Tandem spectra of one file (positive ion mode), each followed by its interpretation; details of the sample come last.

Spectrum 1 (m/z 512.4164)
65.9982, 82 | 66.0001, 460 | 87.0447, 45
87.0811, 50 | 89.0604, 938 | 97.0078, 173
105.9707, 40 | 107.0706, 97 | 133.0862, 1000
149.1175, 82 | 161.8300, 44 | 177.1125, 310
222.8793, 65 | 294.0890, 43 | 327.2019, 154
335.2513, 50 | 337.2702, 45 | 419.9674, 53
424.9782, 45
Ion C26H58NO8+, likely [M+NH4]+ of C26H54O8; structure open. Observed at 124 s. CE 27.5.
Peak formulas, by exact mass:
327.2019 C14H31O8+ (loss of C12H27N)
177.1125 C8H17O4+
149.1175 C7H17O3+
133.0862 C6H13O3+
107.0706 C4H11O3+
89.0604 C4H9O2+
87.0811 C5H11O+
87.0447 C4H7O2+
Possible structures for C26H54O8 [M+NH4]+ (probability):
30% Dodecylheptaglycol, CCCCCCCCCCCCOCCOCCOCCOCCOCCOCCOCCO
5% CCCCCCCCCCC(C)OCCOCCOCCOCCOCCOCCOCCO (in silico)
65% none of these

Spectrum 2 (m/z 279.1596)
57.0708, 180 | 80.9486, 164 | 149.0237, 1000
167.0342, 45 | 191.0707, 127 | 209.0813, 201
Ion C16H23O4+, likely [M+H]+ of C16H22O4; structure open. Observed at 97 s. CE 27.5.
Peak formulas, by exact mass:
209.0813 C11H13O4+ (loss of C5H10)
191.0707 C11H11O3+ (loss of C5H12O)
167.0342 C8H7O4+ (loss of C8H16)
149.0237 C8H5O3+ (loss of C8H18O)
57.0708 C4H9+
Possible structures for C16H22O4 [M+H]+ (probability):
6% 2-O-pentan-2-yl 1-O-propyl benzene-1,2-dicarboxylate, CCCOC(=O)c1ccccc1C(=O)OC(C)CCC
4% Dibutyl phthalate, CCCCOC(=O)c1ccccc1C(=O)OCCCC
3% Diisobutyl phthalate, CC(C)COC(=O)c1ccccc1C(=O)OCC(C)C
87% none of these

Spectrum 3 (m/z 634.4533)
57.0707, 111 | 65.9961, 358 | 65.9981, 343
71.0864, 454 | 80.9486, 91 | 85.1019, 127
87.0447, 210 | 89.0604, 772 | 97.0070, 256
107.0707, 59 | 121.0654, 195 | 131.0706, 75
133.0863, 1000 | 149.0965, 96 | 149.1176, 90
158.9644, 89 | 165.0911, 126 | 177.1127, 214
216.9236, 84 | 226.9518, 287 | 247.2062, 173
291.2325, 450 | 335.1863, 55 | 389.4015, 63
Composition C33H64NO10+; not identified further. Observed at 126 s. CE 27.5.
Peak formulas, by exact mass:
335.1863 C19H27O5+
291.2325 C19H31O2+
247.2062 C17H27O+
177.1127 C8H17O4+
165.0911 C10H13O2+
149.1176 C7H17O3+
149.0965 C10H13O+
133.0863 C6H13O3+
131.0706 C6H11O3+
121.0654 C8H9O+
107.0707 C4H11O3+
89.0604 C4H9O2+
87.0447 C4H7O2+
85.1019 C6H13+
71.0864 C5H11+
57.0707 C4H9+

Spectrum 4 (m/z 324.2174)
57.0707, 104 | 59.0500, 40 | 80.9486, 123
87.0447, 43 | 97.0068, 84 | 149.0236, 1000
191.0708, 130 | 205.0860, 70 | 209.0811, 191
Ion C18H30NO4+, likely [M+NH4]+ of C18H26O4; structure open. Observed at 120 s. CE 27.5.
Peak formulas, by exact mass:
209.0811 C11H13O4+ (loss of C7H17N)
149.0236 C8H5O3+ (loss of C10H25NO)
87.0447 C4H7O2+
59.0500 C3H7O+
57.0707 C4H9+

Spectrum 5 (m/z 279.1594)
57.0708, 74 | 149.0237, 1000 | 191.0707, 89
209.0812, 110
Ion C16H23O4+, likely [M+H]+ of C16H22O4; structure open. Observed at 118 s. CE 27.5.
Peak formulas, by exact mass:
209.0812 C11H13O4+ (loss of C5H10)
191.0707 C11H11O3+ (loss of C5H12O)
149.0237 C8H5O3+ (loss of C8H18O)
57.0708 C4H9+
Possible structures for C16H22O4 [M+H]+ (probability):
6% 2-O-pentan-2-yl 1-O-propyl benzene-1,2-dicarboxylate, CCCOC(=O)c1ccccc1C(=O)OC(C)CCC
4% Dibutyl phthalate, CCCCOC(=O)c1ccccc1C(=O)OCCCC
3% Diisobutyl phthalate, CC(C)COC(=O)c1ccccc1C(=O)OCC(C)C
87% none of these

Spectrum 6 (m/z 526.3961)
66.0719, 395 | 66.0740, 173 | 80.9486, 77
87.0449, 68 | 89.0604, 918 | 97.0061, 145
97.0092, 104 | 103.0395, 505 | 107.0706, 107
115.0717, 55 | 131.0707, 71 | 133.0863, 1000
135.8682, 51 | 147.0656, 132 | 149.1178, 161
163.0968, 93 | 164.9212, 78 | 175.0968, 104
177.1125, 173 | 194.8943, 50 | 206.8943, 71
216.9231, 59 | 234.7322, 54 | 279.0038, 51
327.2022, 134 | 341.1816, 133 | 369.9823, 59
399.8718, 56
Ion C26H56NO9+, likely [M+NH4]+ of C26H52O9; structure open. Observed at 119 s. CE 27.5.
Peak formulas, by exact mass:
341.1816 C14H29O9+ (loss of C12H27N)
327.2022 C14H31O8+ (loss of C12H25NO)
177.1125 C8H17O4+
175.0968 C8H15O4+
163.0968 C7H15O4+
149.1178 C7H17O3+
147.0656 C6H11O4+
133.0863 C6H13O3+
131.0707 C6H11O3+
107.0706 C4H11O3+
103.0395 C4H7O3+
89.0604 C4H9O2+
87.0449 C4H7O2+
Possible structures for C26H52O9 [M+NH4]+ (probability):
17% CCCCCCCCCCCCOCCOCCOCCOCCOCCOCCOCC(=O)O
6% CCCCCCCCOCCOCCOCCOCCOCCOCCOCC(=O)OC(C)(C)C
4% CCCCCCCCCCCCOC(=O)COCCOCCOCCOCCOCCOCCO (in silico)
73% none of these

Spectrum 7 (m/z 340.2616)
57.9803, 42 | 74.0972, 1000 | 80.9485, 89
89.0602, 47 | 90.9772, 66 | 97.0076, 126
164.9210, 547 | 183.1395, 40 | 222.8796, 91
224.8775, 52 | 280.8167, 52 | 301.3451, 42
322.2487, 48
Not annotated. Observed at 112 s. CE 27.5.

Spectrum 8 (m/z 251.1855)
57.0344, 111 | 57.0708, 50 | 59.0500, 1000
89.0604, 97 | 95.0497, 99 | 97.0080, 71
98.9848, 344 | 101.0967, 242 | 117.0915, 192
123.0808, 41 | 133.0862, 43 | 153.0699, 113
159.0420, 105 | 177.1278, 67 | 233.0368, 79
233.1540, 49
Ion C12H27O5+, likely [M+H]+ of C12H26O5; structure open. Observed at 138 s. CE 27.5.
Peak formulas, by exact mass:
133.0862 C6H13O3+ (loss of C6H14O2)
123.0808 C8H11O+ (loss of C4H16O4)
117.0915 C6H13O2+ (loss of C6H14O3)
101.0967 C6H13O+ (loss of C6H14O4)
95.0497 C6H7O+ (loss of C6H20O4)
89.0604 C4H9O2+ (loss of C8H18O3)
59.0500 C3H7O+ (loss of C9H20O4)
57.0708 C4H9+ (loss of C8H18O5)
57.0344 C3H5O+ (loss of C9H22O4)
Possible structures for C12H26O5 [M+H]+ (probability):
31% Tetrapropylene glycol, CC(O)COC(C)COC(C)COC(C)CO
6% 1-[2-[2-(2-hydroxypropoxy)propoxy]propoxy]propan-2-ol, CC(O)COCC(C)OCC(C)OCC(C)O
5% 3-[3-[3-(3-hydroxypropoxy)propoxy]propoxy]propan-1-ol, OCCCOCCCOCCCOCCCO
3% CC(O)COC(C)COCC(C)OCC(C)O
55% none of these

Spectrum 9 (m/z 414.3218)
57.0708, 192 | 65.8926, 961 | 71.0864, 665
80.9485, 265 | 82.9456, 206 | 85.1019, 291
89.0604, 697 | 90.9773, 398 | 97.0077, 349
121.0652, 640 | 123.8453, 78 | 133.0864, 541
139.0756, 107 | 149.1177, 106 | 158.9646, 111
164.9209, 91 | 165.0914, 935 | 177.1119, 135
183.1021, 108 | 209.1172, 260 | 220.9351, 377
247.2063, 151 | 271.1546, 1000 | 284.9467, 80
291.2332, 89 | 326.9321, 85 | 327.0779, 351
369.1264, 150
Ion C23H44NO5+, likely [M+NH4]+ of C23H40O5; structure open. Observed at 140 s. CE 27.5.
Peak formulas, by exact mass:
271.1546 C14H23O5+ (loss of C9H21N)
209.1172 C12H17O3+
183.1021 C10H15O3+
165.0914 C10H13O2+
149.1177 C7H17O3+
139.0756 C8H11O2+
121.0652 C8H9O+
85.1019 C6H13+
71.0864 C5H11+
57.0708 C4H9+
Possible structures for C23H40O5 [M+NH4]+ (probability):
30% CCCCCCC(C)(C)c1ccc(OCCOCCOCCOCCO)cc1
19% nonoxynol 4, CCCCCCCCCc1ccc(OCCOCCOCCOCCO)cc1
51% none of these

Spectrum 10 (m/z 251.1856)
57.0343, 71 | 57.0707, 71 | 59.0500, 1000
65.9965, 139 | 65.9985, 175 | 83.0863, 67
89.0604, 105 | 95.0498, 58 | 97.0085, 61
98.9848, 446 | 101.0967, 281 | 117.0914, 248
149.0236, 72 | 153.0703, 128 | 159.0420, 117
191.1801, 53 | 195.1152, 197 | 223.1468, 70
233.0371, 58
Ion C12H27O5+, likely [M+H]+ of C12H26O5; structure open. Observed at 117 s. CE 27.5.
Peak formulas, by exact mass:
117.0914 C6H13O2+ (loss of C6H14O3)
101.0967 C6H13O+ (loss of C6H14O4)
95.0498 C6H7O+ (loss of C6H20O4)
89.0604 C4H9O2+ (loss of C8H18O3)
83.0863 C6H11+ (loss of C6H16O5)
59.0500 C3H7O+ (loss of C9H20O4)
57.0707 C4H9+ (loss of C8H18O5)
57.0343 C3H5O+ (loss of C9H22O4)
Possible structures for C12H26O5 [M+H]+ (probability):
31% Tetrapropylene glycol, CC(O)COC(C)COC(C)COC(C)CO
6% 1-[2-[2-(2-hydroxypropoxy)propoxy]propoxy]propan-2-ol, CC(O)COCC(C)OCC(C)OCC(C)O
5% 3-[3-[3-(3-hydroxypropoxy)propoxy]propoxy]propan-1-ol, OCCCOCCCOCCCOCCCO
3% CC(O)COC(C)COCC(C)OCC(C)O
55% none of these

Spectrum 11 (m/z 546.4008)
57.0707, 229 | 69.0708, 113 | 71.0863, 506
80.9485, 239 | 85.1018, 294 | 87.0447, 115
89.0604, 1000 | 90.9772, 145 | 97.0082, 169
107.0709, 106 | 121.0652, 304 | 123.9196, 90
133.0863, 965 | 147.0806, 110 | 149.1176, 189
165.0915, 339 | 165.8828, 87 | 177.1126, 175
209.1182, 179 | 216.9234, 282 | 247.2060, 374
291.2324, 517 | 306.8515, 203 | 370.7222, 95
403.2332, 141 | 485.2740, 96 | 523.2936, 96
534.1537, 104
Ion C29H56NO8+, likely [M+NH4]+ of C29H52O8; structure open. Likely class: Phenol ethers. Observed at 130 s. CE 27.5.
Peak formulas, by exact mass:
403.2332 C20H35O8+ (loss of C9H21N)
291.2324 C19H31O2+
247.2060 C17H27O+
209.1182 C12H17O3+
165.0915 C10H13O2+
149.1176 C7H17O3+
147.0806 C10H11O+
121.0652 C8H9O+
107.0709 C4H11O3+
87.0447 C4H7O2+
85.1018 C6H13+
71.0863 C5H11+
69.0708 C5H9+
57.0707 C4H9+
Possible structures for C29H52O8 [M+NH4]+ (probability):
49% CCCCCCCCCc1ccc(OCCOCCOCCOCCOCCOCCOCCO)cc1
6% CCCCCCC(C)(C)c1ccc(OCCOCCOCCOCCOCCOCCOCCO)cc1
5% CCC(C)CCC(CC)c1ccc(OCCOCCOCCOCCOCCOCCOCCO)cc1
3% CC(C)CCCCCCc1ccc(OCCOCCOCCOCCOCCOCCOCCO)cc1
37% none of these

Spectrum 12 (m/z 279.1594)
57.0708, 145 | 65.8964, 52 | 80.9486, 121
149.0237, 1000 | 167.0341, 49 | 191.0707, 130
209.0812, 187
Ion C16H23O4+, likely [M+H]+ of C16H22O4; structure open. Observed at 129 s. CE 27.5.
Peak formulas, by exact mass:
209.0812 C11H13O4+ (loss of C5H10)
191.0707 C11H11O3+ (loss of C5H12O)
167.0341 C8H7O4+ (loss of C8H16)
149.0237 C8H5O3+ (loss of C8H18O)
57.0708 C4H9+
Possible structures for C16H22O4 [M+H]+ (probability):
6% 2-O-pentan-2-yl 1-O-propyl benzene-1,2-dicarboxylate, CCCOC(=O)c1ccccc1C(=O)OC(C)CCC
4% Dibutyl phthalate, CCCCOC(=O)c1ccccc1C(=O)OCCCC
3% Diisobutyl phthalate, CC(C)COC(=O)c1ccccc1C(=O)OCC(C)C
87% none of these

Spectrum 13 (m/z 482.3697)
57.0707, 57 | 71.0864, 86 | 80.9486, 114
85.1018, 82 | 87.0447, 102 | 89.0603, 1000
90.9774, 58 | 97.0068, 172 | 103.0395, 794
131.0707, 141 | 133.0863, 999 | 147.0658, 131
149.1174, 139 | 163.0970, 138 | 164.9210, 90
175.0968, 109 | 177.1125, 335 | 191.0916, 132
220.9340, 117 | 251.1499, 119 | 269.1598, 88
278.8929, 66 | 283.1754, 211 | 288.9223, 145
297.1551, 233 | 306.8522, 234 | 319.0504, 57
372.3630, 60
Ion C24H52NO8+, likely [M+NH4]+ of C24H48O8; structure open. Observed at 123 s. CE 27.5.
Peak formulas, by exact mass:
297.1551 C12H25O8+ (loss of C12H27N)
283.1754 C12H27O7+ (loss of C12H25NO)
269.1598 C11H25O7+
251.1499 C11H23O6+
191.0916 C8H15O5+
177.1125 C8H17O4+
175.0968 C8H15O4+
163.0970 C7H15O4+
149.1174 C7H17O3+
147.0658 C6H11O4+
133.0863 C6H13O3+
131.0707 C6H11O3+
103.0395 C4H7O3+
89.0603 C4H9O2+
87.0447 C4H7O2+
85.1018 C6H13+
71.0864 C5H11+
57.0707 C4H9+
Possible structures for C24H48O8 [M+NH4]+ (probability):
16% 3,6,9,12,15,18-Hexaoxatriacontanoic acid, CCCCCCCCCCCCOCCOCCOCCOCCOCCOCC(=O)O
8% CCCCCCCCCCCCOC(=O)COCCOCCOCCOCCOCCO (in silico)
76% none of these

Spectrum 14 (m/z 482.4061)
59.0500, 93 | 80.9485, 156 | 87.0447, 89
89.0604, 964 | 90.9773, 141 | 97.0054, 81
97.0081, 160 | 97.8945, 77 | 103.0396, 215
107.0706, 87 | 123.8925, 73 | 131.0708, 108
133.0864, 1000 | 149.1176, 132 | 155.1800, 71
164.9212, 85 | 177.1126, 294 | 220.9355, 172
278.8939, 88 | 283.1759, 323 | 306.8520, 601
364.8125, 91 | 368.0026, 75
Ion C25H56NO7+, likely [M+NH4]+ of C25H52O7; structure open. Observed at 112 s. CE 27.5.
Peak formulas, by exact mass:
283.1759 C12H27O7+ (loss of C13H29N)
155.1800 C11H23+
149.1176 C7H17O3+
131.0708 C6H11O3+
107.0706 C4H11O3+
103.0396 C4H7O3+
87.0447 C4H7O2+
59.0500 C3H7O+
Possible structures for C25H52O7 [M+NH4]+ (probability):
29% CCCCCCCCCCCCCOCCOCCOCCOCCOCCOCCO
4% CC(C)CCCCCCCCCCOCCOCCOCCOCCOCCOCCO
4% CCCCCCCCCCCC(C)OCCOCCOCCOCCOCCOCCO (in silico)
63% none of these

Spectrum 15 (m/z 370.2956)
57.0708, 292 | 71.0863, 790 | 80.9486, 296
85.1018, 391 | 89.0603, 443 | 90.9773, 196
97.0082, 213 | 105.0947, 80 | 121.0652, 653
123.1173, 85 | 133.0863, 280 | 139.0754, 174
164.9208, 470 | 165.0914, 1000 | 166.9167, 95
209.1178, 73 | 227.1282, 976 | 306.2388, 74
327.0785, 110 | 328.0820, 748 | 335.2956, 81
Ion C21H40NO4+, likely [M+NH4]+ of C21H36O4; structure open. Observed at 146 s. CE 27.5.
Peak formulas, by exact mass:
227.1282 C12H19O4+ (loss of C9H21N)
165.0914 C10H13O2+
139.0754 C8H11O2+
123.1173 C9H15+
121.0652 C8H9O+
85.1018 C6H13+
71.0863 C5H11+
57.0708 C4H9+
Possible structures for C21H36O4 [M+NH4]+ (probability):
30% CCCCCCC(C)(C)c1ccc(OCCOCCOCCO)cc1
70% none of these

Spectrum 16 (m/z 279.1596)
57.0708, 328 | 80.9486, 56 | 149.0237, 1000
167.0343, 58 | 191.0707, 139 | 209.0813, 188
Ion C16H23O4+, likely [M+H]+ of C16H22O4; structure open. Observed at 107 s. CE 27.5.
Peak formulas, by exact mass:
209.0813 C11H13O4+ (loss of C5H10)
191.0707 C11H11O3+ (loss of C5H12O)
167.0343 C8H7O4+ (loss of C8H16)
149.0237 C8H5O3+ (loss of C8H18O)
57.0708 C4H9+
Possible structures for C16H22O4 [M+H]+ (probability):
6% 2-O-pentan-2-yl 1-O-propyl benzene-1,2-dicarboxylate, CCCOC(=O)c1ccccc1C(=O)OC(C)CCC
4% Dibutyl phthalate, CCCCOC(=O)c1ccccc1C(=O)OCCCC
3% Diisobutyl phthalate, CC(C)COC(=O)c1ccccc1C(=O)OCC(C)C
87% none of these

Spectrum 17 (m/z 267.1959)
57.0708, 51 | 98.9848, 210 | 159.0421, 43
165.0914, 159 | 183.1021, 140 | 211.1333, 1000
Composition C16H27O3+; not identified further. Observed at 102 s. CE 27.5.
Peak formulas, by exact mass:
211.1333 C12H19O3+ (loss of C4H8)
183.1021 C10H15O3+ (loss of C6H12)
165.0914 C10H13O2+ (loss of C6H14O)
57.0708 C4H9+

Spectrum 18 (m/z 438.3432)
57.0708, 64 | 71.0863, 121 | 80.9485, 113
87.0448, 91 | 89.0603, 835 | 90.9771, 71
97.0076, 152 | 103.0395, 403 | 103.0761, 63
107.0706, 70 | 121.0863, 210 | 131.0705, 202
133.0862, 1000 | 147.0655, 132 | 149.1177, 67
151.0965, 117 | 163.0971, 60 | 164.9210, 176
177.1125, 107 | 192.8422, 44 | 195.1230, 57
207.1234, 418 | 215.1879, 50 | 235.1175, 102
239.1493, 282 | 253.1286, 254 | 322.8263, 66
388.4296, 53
Ion C22H48NO7+, likely [M+NH4]+ of C22H44O7; structure open. Likely class: Carboxylic acids and derivatives. Observed at 124 s. CE 27.5.
Peak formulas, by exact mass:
253.1286 C10H21O7+ (loss of C12H27N)
239.1493 C10H23O6+ (loss of C12H25NO)
235.1175 C10H19O6+
207.1234 C9H19O5+
195.1230 C8H19O5+
177.1125 C8H17O4+
163.0971 C7H15O4+
151.0965 C6H15O4+
149.1177 C7H17O3+
147.0655 C6H11O4+
133.0862 C6H13O3+
131.0705 C6H11O3+
121.0863 C5H13O3+
107.0706 C4H11O3+
103.0761 C5H11O2+
103.0395 C4H7O3+
89.0603 C4H9O2+
87.0448 C4H7O2+
71.0863 C5H11+
57.0708 C4H9+
Possible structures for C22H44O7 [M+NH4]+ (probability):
15% 3,6,9,12,15-Pentaoxaheptacosanoicacid, CCCCCCCCCCCCOCCOCCOCCOCCOCC(=O)O
4% CCCCCCCCCCCCOC(=O)COCCOCCOCCOCCO (in silico)
81% none of these

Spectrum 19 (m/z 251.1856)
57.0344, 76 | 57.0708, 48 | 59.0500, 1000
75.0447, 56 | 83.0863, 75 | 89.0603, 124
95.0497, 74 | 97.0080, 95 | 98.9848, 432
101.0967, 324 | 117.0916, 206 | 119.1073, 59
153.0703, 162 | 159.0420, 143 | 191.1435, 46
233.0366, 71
Ion C12H27O5+, likely [M+H]+ of C12H26O5; structure open. Observed at 127 s. CE 27.5.
Peak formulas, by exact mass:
119.1073 C6H15O2+ (loss of C6H12O3)
117.0916 C6H13O2+ (loss of C6H14O3)
101.0967 C6H13O+ (loss of C6H14O4)
95.0497 C6H7O+ (loss of C6H20O4)
89.0603 C4H9O2+ (loss of C8H18O3)
83.0863 C6H11+ (loss of C6H16O5)
75.0447 C3H7O2+ (loss of C9H20O3)
59.0500 C3H7O+ (loss of C9H20O4)
57.0708 C4H9+ (loss of C8H18O5)
57.0344 C3H5O+ (loss of C9H22O4)
Possible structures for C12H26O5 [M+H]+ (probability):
31% Tetrapropylene glycol, CC(O)COC(C)COC(C)COC(C)CO
6% 1-[2-[2-(2-hydroxypropoxy)propoxy]propoxy]propan-2-ol, CC(O)COCC(C)OCC(C)OCC(C)O
5% 3-[3-[3-(3-hydroxypropoxy)propoxy]propoxy]propan-1-ol, OCCCOCCCOCCCOCCCO
3% CC(O)COC(C)COCC(C)OCC(C)O
55% none of these

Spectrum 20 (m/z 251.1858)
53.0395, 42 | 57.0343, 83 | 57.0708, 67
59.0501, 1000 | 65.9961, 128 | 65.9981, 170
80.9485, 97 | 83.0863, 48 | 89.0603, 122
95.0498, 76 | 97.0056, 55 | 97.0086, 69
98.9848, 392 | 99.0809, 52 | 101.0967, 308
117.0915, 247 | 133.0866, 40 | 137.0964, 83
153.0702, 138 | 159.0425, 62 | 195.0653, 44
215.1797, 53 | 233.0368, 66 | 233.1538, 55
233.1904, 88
Ion C12H27O5+, likely [M+H]+ of C12H26O5; structure open. Likely class: Organooxygen compounds. Observed at 105 s. CE 27.5.
Peak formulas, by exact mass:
137.0964 C9H13O+ (loss of C3H14O4)
133.0866 C6H13O3+ (loss of C6H14O2)
117.0915 C6H13O2+ (loss of C6H14O3)
101.0967 C6H13O+ (loss of C6H14O4)
99.0809 C6H11O+ (loss of C6H16O4)
95.0498 C6H7O+ (loss of C6H20O4)
89.0603 C4H9O2+ (loss of C8H18O3)
83.0863 C6H11+ (loss of C6H16O5)
59.0501 C3H7O+ (loss of C9H20O4)
57.0708 C4H9+ (loss of C8H18O5)
57.0343 C3H5O+ (loss of C9H22O4)
53.0395 C4H5+ (loss of C8H22O5)
Possible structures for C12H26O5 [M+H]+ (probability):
31% Tetrapropylene glycol, CC(O)COC(C)COC(C)COC(C)CO
6% 1-[2-[2-(2-hydroxypropoxy)propoxy]propoxy]propan-2-ol, CC(O)COCC(C)OCC(C)OCC(C)O
5% 3-[3-[3-(3-hydroxypropoxy)propoxy]propoxy]propan-1-ol, OCCCOCCCOCCCOCCCO
3% CC(O)COC(C)COCC(C)OCC(C)O
55% none of these

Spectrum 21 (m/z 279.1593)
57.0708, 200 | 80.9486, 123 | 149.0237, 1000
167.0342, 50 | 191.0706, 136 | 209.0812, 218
Ion C16H23O4+, likely [M+H]+ of C16H22O4; structure open. Likely class: Benzene and substituted derivatives. Observed at 139 s. CE 27.5.
Peak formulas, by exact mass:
209.0812 C11H13O4+ (loss of C5H10)
191.0706 C11H11O3+ (loss of C5H12O)
167.0342 C8H7O4+ (loss of C8H16)
149.0237 C8H5O3+ (loss of C8H18O)
57.0708 C4H9+
Possible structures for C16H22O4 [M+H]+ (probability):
6% 2-O-pentan-2-yl 1-O-propyl benzene-1,2-dicarboxylate, CCCOC(=O)c1ccccc1C(=O)OC(C)CCC
4% Dibutyl phthalate, CCCCOC(=O)c1ccccc1C(=O)OCCCC
3% Diisobutyl phthalate, CC(C)COC(=O)c1ccccc1C(=O)OCC(C)C
87% none of these

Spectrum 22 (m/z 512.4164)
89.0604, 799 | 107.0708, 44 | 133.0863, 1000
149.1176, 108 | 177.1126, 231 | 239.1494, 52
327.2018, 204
Ion C26H58NO8+, likely [M+NH4]+ of C26H54O8; structure open. Observed at 145 s. CE 27.5.
Peak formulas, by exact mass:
327.2018 C14H31O8+ (loss of C12H27N)
239.1494 C10H23O6+
177.1126 C8H17O4+
149.1176 C7H17O3+
133.0863 C6H13O3+
107.0708 C4H11O3+
89.0604 C4H9O2+
Possible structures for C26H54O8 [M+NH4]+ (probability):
32% Dodecylheptaglycol, CCCCCCCCCCCCOCCOCCOCCOCCOCCOCCOCCO
4% CCCCCCCCCCC(C)OCCOCCOCCOCCOCCOCCOCCO (in silico)
64% none of these

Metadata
MS platform: Thermo Q Exactive Orbitrap
Method: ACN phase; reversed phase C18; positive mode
Run type: blank
Data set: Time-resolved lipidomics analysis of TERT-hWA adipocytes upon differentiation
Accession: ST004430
